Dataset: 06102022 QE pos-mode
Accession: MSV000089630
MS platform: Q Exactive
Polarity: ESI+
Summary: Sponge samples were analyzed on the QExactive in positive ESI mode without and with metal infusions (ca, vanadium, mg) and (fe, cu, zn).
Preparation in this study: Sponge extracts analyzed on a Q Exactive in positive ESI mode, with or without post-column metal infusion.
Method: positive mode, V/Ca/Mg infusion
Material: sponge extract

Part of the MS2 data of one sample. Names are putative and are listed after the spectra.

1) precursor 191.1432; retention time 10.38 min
79.0544; 12 C6H7+ / 81.0700; 11 C6H9+ / 91.0542; 16 C7H7+ / 93.0701; 24 C7H9+ loss of C6H10O / 95.0857; 12 C7H11+ loss of C6H8O / 97.0648; 6 C6H9O+ loss of C7H10 / 105.0701; 8 C8H9+ loss of C5H10O / 107.0856; 31 C8H11+ loss of C5H8O / 108.9043; 8 / 111.0808; 4 C7H11O+ loss of C6H8 / 117.0701; 5 C9H9+ loss of C4H10O / 119.0854; 6 C9H11+ loss of C4H8O / 131.0859; 36 C10H11+ loss of C3H8O / 133.1013; 5 C10H13+ loss of C3H6O / 135.0803; 4 C9H11O+ loss of C4H8 / 135.1165; 5 C10H15+ loss of C3H4O / 145.1013; 10 C11H13+ loss of C2H6O / 147.1173; 23 C11H15+ loss of C2H4O / 149.9312; 7 / 163.1484; 8 C12H19+ loss of CO / 173.1327; 86 C13H17+ loss of H2O / 191.1433; 100 C13H19O+ precursor
2) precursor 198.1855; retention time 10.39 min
81.0700; 27 C6H9+ / 83.0857; 62 C6H11+ / 86.0602; 13 C4H8NO+ / 93.0700; 16 C7H9+ / 95.0856; 18 C7H11+ / 97.0648; 18 C6H9O+ / 97.1012; 46 C7H13+ / 100.0757; 19 C5H10NO+ loss of C7H14 / 107.0857; 27 C8H11+ loss of C4H13NO / 109.1012; 6 C8H13+ loss of C4H11NO / 111.0806; 18 C7H11O+ loss of C5H13N / 114.0917; 20 C6H12NO+ loss of C6H12 / 121.1012; 23 C9H13+ loss of C3H11NO / 123.1170; 9 C9H15+ loss of C3H9NO / 125.0964; 11 C8H13O+ loss of C4H11N / 128.1071; 12 C7H14NO+ loss of C5H10 / 135.1171; 14 C10H15+ loss of C2H9NO / 139.1121; 7 C9H15O+ loss of C3H9N / 156.1744; 9 / 163.1481; 88 C12H19+ loss of H2O + NH3 / 181.1588; 44 C12H21O+ loss of NH3 / 198.1855; 100 C12H24NO+ precursor
3) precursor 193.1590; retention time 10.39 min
79.0546; 7 C6H7+ / 81.0699; 23 C6H9+ / 83.0855; 6 C6H11+ / 91.0541; 10 C7H7+ / 93.0697; 18 C7H9+ / 95.0854; 49 C7H11+ loss of C6H10O / 97.0646; 7 C6H9O+ loss of C7H12 / 105.0701; 15 C8H9+ loss of C5H12O / 107.0855; 19 C8H11+ loss of C5H10O / 109.1013; 19 C8H13+ loss of C5H8O / 111.0803; 6 C7H11O+ loss of C6H10 / 119.0859; 34 C9H11+ loss of C4H10O / 121.1011; 12 C9H13+ loss of C4H8O / 123.0802; 6 C8H11O+ loss of C5H10 / 133.1017; 37 C10H13+ loss of C3H8O / 135.1168; 6 C10H15+ loss of C3H6O / 137.0965; 6 C9H13O+ loss of C4H8 / 147.1170; 17 C11H15+ loss of C2H6O / 149.1331; 11 C11H17+ loss of C2H4O / 158.8648; 5 / 175.1483; 81 C13H19+ loss of H2O / 193.1593; 100 C13H21O+ precursor
4) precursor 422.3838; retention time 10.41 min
83.0856; 13 C6H11+ / 85.1013; 95 C6H13+ / 87.0442; 13 C4H7O2+ / 87.0805; 30 C5H11O+ / 89.0598; 100 / 97.1012; 25 C7H13+ / 99.1169; 10 C7H15+ / 103.0755; 36 C5H11O2+ / 111.1170; 18 C8H15+ / 113.1324; 9 C8H17+ / 117.0912; 9 C6H13O2+ / 125.1331; 6 C9H17+ / 131.1071; 5 C7H15O2+ / 133.0865; 13 / 147.1017; 11 C7H15O3+ / 169.1951; 7 C12H25+ / 213.2215; 9 C14H29O+ / 223.1539; 5 C10H23O5+ / 241.2534; 4 / 271.2632; 43 / 329.3055; 22 C20H41O3+ loss of C3H11NO2 / 405.3579; 39 C23H49O5+ loss of NH3
5) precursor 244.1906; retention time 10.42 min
79.0546; 9 C6H7+ / 81.0701; 55 C6H9+ / 83.0857; 48 C6H11+ / 93.0699; 16 C7H9+ / 95.0856; 32 C7H11+ / 97.0650; 11 C6H9O+ / 97.1013; 50 C7H13+ / 107.0857; 30 C8H11+ / 111.0807; 15 C7H11O+ / 121.1014; 34 C9H13+ / 125.0964; 7 C8H13O+ / 133.1015; 7 C10H13+ / 135.1172; 7 C10H15+ / 163.1481; 100 C12H19+ loss of CH7NO3 / 173.1325; 7 C13H17+ loss of H9NO3 / 180.1749; 15 C12H22N+ loss of CH2O2 + H2O / 181.1589; 72 C12H21O+ loss of CH5NO2 / 198.1858; 12 C12H24NO+ loss of CH2O2 / 209.1537; 9 C13H21O2+ loss of H2O + NH3 / 226.1802; 51 C13H24NO2+ loss of H2O / 227.1638; 12 C13H23O3+ loss of NH3 / 244.1903; 18 C13H26NO3+ precursor
6) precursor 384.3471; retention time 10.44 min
81.0701; 17 C6H9+ / 83.0857; 24 C6H11+ / 85.1012; 5 C6H13+ / 93.0700; 5 C7H9+ / 95.0856; 22 C7H11+ / 97.0648; 7 C6H9O+ / 97.1013; 25 C7H13+ / 100.0759; 9 C5H10NO+ / 107.0854; 6 C8H11+ / 109.1015; 11 C8H13+ / 111.0807; 8 C7H11O+ / 111.1171; 11 C8H15+ / 114.0917; 9 C6H12NO+ / 121.1015; 12 C9H13+ / 123.1172; 9 C9H15+ / 128.1069; 5 C7H14NO+ / 135.1170; 14 C10H15+ / 149.1328; 13 C11H17+ / 163.1478; 7 C12H19+ / 303.3050; 22 C22H39+ loss of CH7NO3 / 321.3152; 30 C22H41O+ loss of CH5NO2 / 338.3418; 100 C22H44NO+ loss of CH2O2
7) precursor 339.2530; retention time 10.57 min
81.0700; 12 C6H9+ / 93.0700; 7 C7H9+ / 95.0856; 15 C7H11+ / 99.0805; 19 C6H11O+ / 105.0701; 7 C8H9+ / 107.0856; 8 C8H11+ / 109.0651; 11 C7H9O+ / 119.0858; 9 C9H11+ / 139.1120; 7 C9H15O+ / 147.1166; 6 C11H15+ / 161.1328; 6 C12H17+ / 163.1113; 8 C11H15O+ / 165.1275; 72 C11H17O+ / 177.1276; 13 C12H17O+ / 181.1588; 20 C12H21O+ / 191.1432; 8 C13H19O+ / 261.2214; 27 C18H29O+ loss of C2H6O3 / 271.2051; 8 C19H27O+ loss of CH8O3 / 279.2328; 9 C18H31O2+ loss of C2H4O2 / 289.2162; 100 C19H29O2+ loss of CH6O2 / 307.2265; 24 C19H31O3+ loss of CH4O / 321.2424; 96 C20H33O3+ loss of H2O
8) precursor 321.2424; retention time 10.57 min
81.0700; 7 C6H9+ / 91.0545; 3 / 93.0700; 6 C7H9+ / 95.0491; 4 / 95.0856; 8 C7H11+ / 97.0647; 4 C6H9O+ / 99.0805; 5 C6H11O+ / 105.0700; 3 / 109.0650; 16 C7H9O+ / 109.1012; 3 / 121.0650; 3 / 131.0858; 3 / 137.0964; 5 C9H13O+ / 165.1275; 100 C11H17O+ / 177.1281; 3 / 179.1432; 3 / 191.1429; 5 C13H19O+ / 261.2218; 4 C18H29O+ loss of C2H4O2 / 265.1788; 4 / 271.2050; 4 / 289.2162; 31 C19H29O2+ loss of CH4O / 321.2425; 69 C20H33O3+ precursor
9) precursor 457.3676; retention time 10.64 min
79.0545; 54 C6H7+ / 81.0701; 85 C6H9+ / 91.0543; 56 C7H7+ / 93.0700; 83 C7H9+ / 95.0856; 86 C7H11+ / 105.0701; 45 C8H9+ / 107.0492; 28 C7H7O+ / 107.0855; 42 C8H11+ / 109.1015; 52 C8H13+ / 117.0700; 41 C9H9+ / 119.0857; 46 C9H11+ / 121.1014; 57 C9H13+ / 129.0700; 22 C10H9+ / 131.0858; 61 C10H11+ / 133.1013; 21 C10H13+ / 135.1170; 35 C10H15+ / 145.1010; 32 C11H13+ / 157.1011; 17 C12H13+ / 171.1171; 17 C13H15+ / 303.2680; 100 C21H35O+ / 319.2634; 26 C21H35O2+ / 439.3574; 21 C30H47O2+ loss of H2O
10) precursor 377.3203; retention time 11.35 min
81.0699; 6 C6H9+ / 95.0855; 7 C7H11+ / 97.1014; 2 / 107.0855; 3 C8H11+ / 109.1013; 4 C8H13+ / 121.1017; 3 C9H13+ / 123.1171; 6 C9H15+ / 127.9845; 2 / 135.1168; 2 / 149.1327; 3 / 155.0862; 4 C12H11+ / 157.1012; 79 C12H13+ / 159.1170; 19 C12H15+ / 171.1174; 4 C13H15+ / 183.1166; 3 / 197.1333; 4 C15H17+ / 205.0531; 2 / 211.1492; 3 C16H19+ / 223.1492; 2 / 251.1790; 2 / 377.3202; 100 C28H41+ precursor
11) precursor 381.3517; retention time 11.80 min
81.0700; 32 C6H9+ / 93.0700; 14 C7H9+ / 95.0856; 41 C7H11+ / 105.0701; 11 C8H9+ / 107.0855; 18 C8H11+ / 109.1015; 37 C8H13+ / 119.0859; 12 C9H11+ / 121.1014; 20 C9H13+ / 123.1173; 19 C9H15+ / 133.1016; 16 C10H13+ / 135.1171; 34 C10H15+ / 147.1172; 39 C11H15+ / 149.1328; 22 C11H17+ / 159.1168; 19 C12H15+ / 161.1325; 42 C12H17+ / 163.1484; 14 C12H19+ / 173.1325; 14 C13H17+ / 175.1486; 22 C13H19+ / 189.1644; 12 C14H21+ / 203.1793; 17 C15H23+ / 215.1798; 12 C16H23+ / 381.3521; 100 C28H45+ precursor
12) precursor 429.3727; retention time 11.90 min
81.0699; 3 / 83.0856; 3 / 85.1011; 5 C6H13+ / 95.0855; 4 C7H11+ / 109.1012; 3 / 137.0967; 3 / 149.0960; 10 C10H13O+ / 163.1117; 22 C11H15O+ / 165.0911; 100 C10H13O2+ / 175.1120; 7 C12H15O+ / 177.0914; 11 C11H13O2+ / 179.1072; 3 / 187.1119; 3 / 189.1276; 3 / 191.1068; 10 C12H15O2+ / 201.1273; 5 C14H17O+ / 205.1224; 12 C13H17O2+ / 219.1378; 6 C14H19O2+ / 233.1524; 2 / 289.2164; 3 / 401.3410; 3 / 429.3728; 43 C29H49O2+ precursor
13) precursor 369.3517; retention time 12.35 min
81.0701; 36 C6H9+ / 83.0857; 17 C6H11+ / 93.0701; 11 C7H9+ / 95.0855; 40 C7H11+ / 97.1012; 11 C7H13+ / 105.0701; 14 C8H9+ / 107.0857; 18 C8H11+ / 109.1015; 41 C8H13+ / 119.0862; 12 C9H11+ / 121.1015; 19 C9H13+ / 123.1169; 15 C9H15+ / 133.1014; 18 C10H13+ / 135.1171; 36 C10H15+ / 147.1171; 72 C11H15+ / 149.1328; 23 C11H17+ / 161.1326; 56 C12H17+ / 175.1485; 26 C13H19+ / 203.1799; 10 C15H23+ / 215.1795; 15 C16H23+ / 233.2264; 9 C17H29+ / 243.2109; 15 C18H27+ / 369.3518; 100 C27H45+ precursor
14) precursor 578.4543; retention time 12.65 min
75.0444; 41 C3H7O2+ / 81.0701; 33 C6H9+ / 83.0857; 54 C6H11+ / 85.1011; 18 C6H13+ / 86.0967; 20 C5H12N+ / 95.0856; 34 C7H11+ / 97.1012; 77 C7H13+ / 98.9843; 100 H4O4P+ / 104.1071; 85 C5H14NO+ / 109.1014; 21 C8H13+ / 111.1171; 31 C8H15+ / 124.0158; 13 C2H7NO3P+ / 125.1326; 15 C9H17+ / 142.0267; 25 C2H9NO4P+ / 155.0104; 41 C3H8O5P+ / 173.0212; 71 C3H10O6P+ / 184.0737; 87 C5H15NO4P+ / 406.4327; 15 / 419.4248; 21 C29H55O+ / 424.4409; 11 / 535.4121; 43 C29H60O6P+ loss of C2H5N / 560.4444; 19 C31H63NO5P+ loss of H2O
15) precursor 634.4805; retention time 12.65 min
86.0966; 17 C5H12N+ / 104.1072; 81 C5H14NO+ / 125.0003; 6 C2H6O4P+ / 184.0737; 100 C5H15NO4P+ / 449.3979; 4 / 616.4720; 9 C34H67NO6P+ loss of H2O / 634.4810; 22 C34H69NO7P+ precursor

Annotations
1 (191.1432): The ion is C13H19O+.
2 (198.1855): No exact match. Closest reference: 3-hydroxylauric acid, CCCCCCCCCC(O)CC(=O)O ([M+H-H2O]+ 199.1693), shifted by -0.9840 (+HN -O). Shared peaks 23, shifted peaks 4. That gives C12H24NO+. Likely change: O replaced by NH (such as acid to amide).
3 (193.1590): The ion is C13H21O+.
4 (422.3838): Likely formula C23H48O5 ([M+NH4]+, ion C23H52NO5+). Class: Organooxygen compounds.
Structure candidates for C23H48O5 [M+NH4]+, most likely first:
  CCCCCCCCCCCCOCCOCC(C)OCC(C)OCC(C)O (in silico) 0.17
  something else 0.83
5 (244.1906): The ion is C13H26NO3+. Class: Fatty Acyls.
6 (384.3471): Likely formula C23H45NO3 ([M+H]+, ion C23H46NO3+).
Structure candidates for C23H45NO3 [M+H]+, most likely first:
  23-amino-23-oxotricosanoic acid, NC(=O)CCCCCCCCCCCCCCCCCCCCCC(=O)O 0.14
  something else 0.86
7 (339.2530): Likely formula C20H34O4 ([M+H]+, ion C20H35O4+).
8 (321.2424): The ion is C20H33O3+.
9 (457.3676): Likely formula C30H48O3 ([M+H]+, ion C30H49O3+).
Structure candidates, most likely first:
  C#CC(O)C=CCCCCCCCCCC=CCCCCCCCCC(O)C=CC(O)C#C as [M+H]+ (in silico) 0.08
  CCC=CCC=CCC=CCC=CCCC(=O)OC(CCCCCC)CCCCCCC(=O)O as [M+H-H2O]+ 0.03
  something else 0.89
10 (377.3203): The ion is C28H41+.
11 (381.3517): The ion is C28H45+. Class: Steroids and steroid derivatives.
12 (429.3727): The ion is C29H49O2+. Class: Prenol lipids.
13 (369.3517): The ion is C27H45+. Class: Steroids and steroid derivatives.
14 (578.4543): Tentative composition C31H65NO6P+.
15 (634.4805): Likely formula C34H68NO7P ([M+H]+, ion C34H69NO7P+). Class: Glycerophospholipids.
